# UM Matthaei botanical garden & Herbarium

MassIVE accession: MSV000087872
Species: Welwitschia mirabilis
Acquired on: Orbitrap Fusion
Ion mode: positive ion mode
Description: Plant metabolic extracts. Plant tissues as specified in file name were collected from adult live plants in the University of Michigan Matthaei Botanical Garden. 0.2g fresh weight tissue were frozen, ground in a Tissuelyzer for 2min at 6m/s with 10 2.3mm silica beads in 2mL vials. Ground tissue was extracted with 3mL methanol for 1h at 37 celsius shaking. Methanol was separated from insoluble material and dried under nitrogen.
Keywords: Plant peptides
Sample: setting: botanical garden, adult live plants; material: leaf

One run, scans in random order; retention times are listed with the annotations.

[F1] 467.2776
55.055=7 C4H7+, 67.055=4, 69.070=11 C5H9+, 81.070=14 C6H9+, 83.086=12 C6H11+, 95.086=12 C7H11+, 97.102=10 C7H13+, 109.102=9 C8H13+, 111.117=6 C8H15+, 113.000=28 CH6O4P+, 121.101=6 C9H13+, 123.117=3, 135.117=6 C10H15+, 149.133=3, 163.148=4 C12H19+, 169.026=22 C4H10O5P+, 187.037=10 C4H12O6P+, 190.978=3, 245.226=3, 263.236=6 C18H31O+, 337.274=9 C21H37O3+ loss of CH7O5P, 355.284=100 C21H39O4+ loss of CH5O4P
Ion C22H44O8P+, likely [M+H]+ of C22H43O8P; structure open. Class: Glycerophospholipids. Observed at 6.9 min.

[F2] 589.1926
95.086=3, 203.179=3, 211.021=2, 227.052=4, 253.032=27, 271.042=100, 289.053=44, 350.999=4, 369.009=2, 465.246=8 C23H38NaO8+ loss of CO5S, 491.225=5 C24H36NaO9+ loss of H2O4S, 509.236=77 C24H38NaO10+ loss of SO3
Ion C24H38NaO13S+, likely [M+Na]+ of C24H38O13S; structure open. Class: Prenol lipids. Observed at 6.4 min.

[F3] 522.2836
81.070=3, 86.097=5 C5H12N+, 95.086=2, 104.107=56 C5H14NO+, 184.073=100 C5H15NO4P+, 258.110=2, 337.273=88 C21H37O3+ loss of C3H8NO6P, 504.344=11
Ion C24H45NO9P+, likely [M+H]+ of C24H44NO9P; structure open. Class: Glycerophospholipids. Observed at 7.2 min.

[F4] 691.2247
71.050=7 C4H7O+, 83.050=21 C5H7O+, 85.029=9 C4H5O2+, 313.070=5 C17H13O6+, 336.322=8, 343.081=78 C18H15O7+, 367.082=30 C20H15O7+, 391.084=11 C22H15O7+, 409.092=100 C22H17O8+, 445.112=8 C22H21O10+, 509.144=15 C27H25O10+ loss of C6H14O6, 527.153=27 C27H27O11+ loss of C6H12O5, 545.169=17, 594.407=5
Best ion formula, uncertain: C33H39O16+. Observed at 5.8 min.

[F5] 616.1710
135.044=8 C8H7O2+, 137.060=63 C8H9O2+, 161.060=11 C10H9O2+, 180.087=10 C6H14NO5+, 221.081=3, 289.086=4 C19H13O3+, 291.101=3, 311.128=2, 321.112=21 C20H17O4+, 339.123=93 C20H19O5+, 357.133=100 C20H21O6+
Ion C26H34NO14S+, likely [M+NH4]+ of C26H30O14S; structure open. Observed at 6.2 min.

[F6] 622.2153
69.034=4 C4H5O+, 85.029=18 C4H5O2+, 97.029=7 C5H5O2+, 99.045=4, 105.019=11 C3H5O4+, 109.029=16 C6H5O2+, 127.039=37 C6H7O3+, 135.045=11 C8H7O2+, 137.060=67 C8H9O2+, 145.050=14 C6H9O4+, 159.029=8 C6H7O5+, 161.060=14 C10H9O2+, 177.055=6 C10H9O3+, 231.051=9 C9H11O7+, 321.112=23 C20H17O4+, 336.347=6, 339.122=100 C20H19O5+, 357.133=73 C20H21O6+, 357.176=5, 409.093=4, 410.101=4, 459.233=5
Ion C29H36NO14+, likely [M+NH4]+ of C29H32O14; structure open. Class: Lignan glycosides. Observed at 5.9 min.

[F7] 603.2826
150.091=81 C9H12NO+, 161.071=25 C9H9N2O+, 164.070=34 C9H10NO2+, 181.097=9 C9H13N2O2+, 243.113=13 C14H15N2O2+, 261.123=37 C14H17N2O3+, 262.107=100 C14H16NO4+, 273.123=15 C15H17N2O3+, 274.108=15 C15H16NO4+, 285.124=25 C16H17N2O3+, 286.108=34 C16H16NO4+, 291.134=87 C15H19N2O4+, 303.134=66 C16H19N2O4+, 304.117=38 C16H18NO5+, 310.155=12 C18H20N3O2+, 329.114=22 C17H17N2O5+, 423.192=13 C24H27N2O5+ loss of C9H12N2O2, 424.188=12 C23H26N3O5+ loss of C10H13NO2, 436.185=11, 440.218=34 C24H30N3O5+ loss of C9H9NO2, 454.198=42 C24H28N3O6+ loss of C9H11NO, 466.199=26
The ion is C33H39N4O7+. Observed at 6.3 min.

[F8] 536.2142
69.034=3 C4H5O+, 85.029=9 C4H5O2+, 88.868=2, 127.039=5, 131.049=4 C9H7O+, 135.044=13 C8H7O2+, 137.060=88 C8H9O2+, 145.049=4, 161.060=16 C10H9O2+, 208.757=2, 221.081=4 C12H13O4+, 233.082=4, 261.091=3 C18H13O2+, 263.107=5 C18H15O2+, 279.868=2, 289.085=10 C19H13O3+, 291.102=6, 319.944=2, 321.112=27, 339.123=100 C20H19O5+ loss of C6H15NO6, 339.164=5, 357.133=62 C20H21O6+ loss of C6H13NO5
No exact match. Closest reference: Styraxlignolide f, COc1ccc(CC2C(=O)OCC2Cc2ccc(OC3OC(CO)C(O)C(O)C3O)c(OC)c2)cc1OC ([M+NH4]+ 552.2439), shifted by -16.0313 (-CH4). Likely C26H30O11, observed as [M+NH4]+. The formula is firmer than the structure. Observed at 6.2 min.

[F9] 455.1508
107.050=100 C7H7O+, 121.065=4, 123.044=4 C7H7O2+, 137.024=5 C7H5O3+, 199.075=47 C13H11O2+, 215.070=80 C13H11O3+, 227.070=25 C14H11O3+, 228.079=4, 239.071=13 C15H11O3+, 251.070=9 C16H11O3+, 255.066=11 C15H11O4+, 267.066=6 C16H11O4+ loss of C12H12O2, 317.081=3, 332.105=9, 336.372=6, 336.409=8, 343.096=18 C22H15O4+ loss of C6H8O2, 349.107=39 C21H17O5+ loss of C7H6O, 361.107=35 C22H17O5+ loss of C6H6O, 384.154=4, 437.139=10, 455.149=50 C28H23O6+ (precursor)
[M+H]+ of epsilon-viniferin (C28H22O6); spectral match. Oc1cc(C=Cc2ccc(O)cc2)c2c(c1)OC(c1ccc(O)cc1)C2c1cc(O)cc(O)c1. Belongs to 2-arylbenzofuran flavonoids. Observed at 6.1 min.

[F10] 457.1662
107.050=76 C7H7O+, 121.065=55 C8H9O+, 123.044=6 C7H7O2+, 165.091=15 C10H13O2+, 181.086=6 C10H13O3+, 199.076=12 C13H11O2+, 227.070=100 C14H11O3+, 228.078=12 C14H12O3+•, 229.086=78 C14H13O3+, 239.070=16 C15H11O3+, 240.079=13 C15H12O3+•, 241.086=20 C15H13O3+, 243.065=34 C14H11O4+, 257.081=15 C15H13O4+, 269.081=32 C16H13O4+ loss of C12H12O2, 333.113=10 C21H17O4+ loss of C7H8O2, 336.335=14, 336.375=11, 345.111=9, 363.123=28 C22H19O5+ loss of C6H6O, 385.117=5, 457.164=21 C28H25O6+ (precursor)
The ion is C28H25O6+. Observed at 6.0 min.

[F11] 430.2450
119.085=2, 145.101=2, 157.101=32 C12H13+, 159.117=31 C12H15+, 187.148=13 C14H19+, 215.143=3, 233.153=100 C15H21O2+ loss of C6H15NO6, 251.164=20 C15H23O3+ loss of C6H13NO5, 336.341=3, 402.097=8
Ion C21H36NO8+, likely [M+NH4]+ of C21H32O8; structure open. Class: Prenol lipids. Observed at 5.9 min.

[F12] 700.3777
57.071=6 C4H9+, 69.034=9 C4H5O+, 71.086=8 C5H11+, 85.029=34 C4H5O2+, 85.102=7 C6H13+, 97.029=16 C5H5O2+, 105.019=39 C3H5O4+, 109.029=26 C6H5O2+, 127.039=65 C6H7O3+, 129.091=8 C7H13O2+, 140.000=6, 143.107=11 C8H15O2+, 145.050=27 C6H9O4+, 171.137=10 C10H19O2+, 199.168=9, 213.039=16 C9H9O6+, 219.211=18 C16H27+, 231.050=27 C9H11O7+, 237.221=37 C16H29O+, 249.061=8 C9H13O8+, 255.232=100 C16H31O2+, 273.243=15 C16H33O3+
Ion C31H58NO16+, likely [M+NH4]+ of C31H54O16; structure open. Observed at 6.1 min.
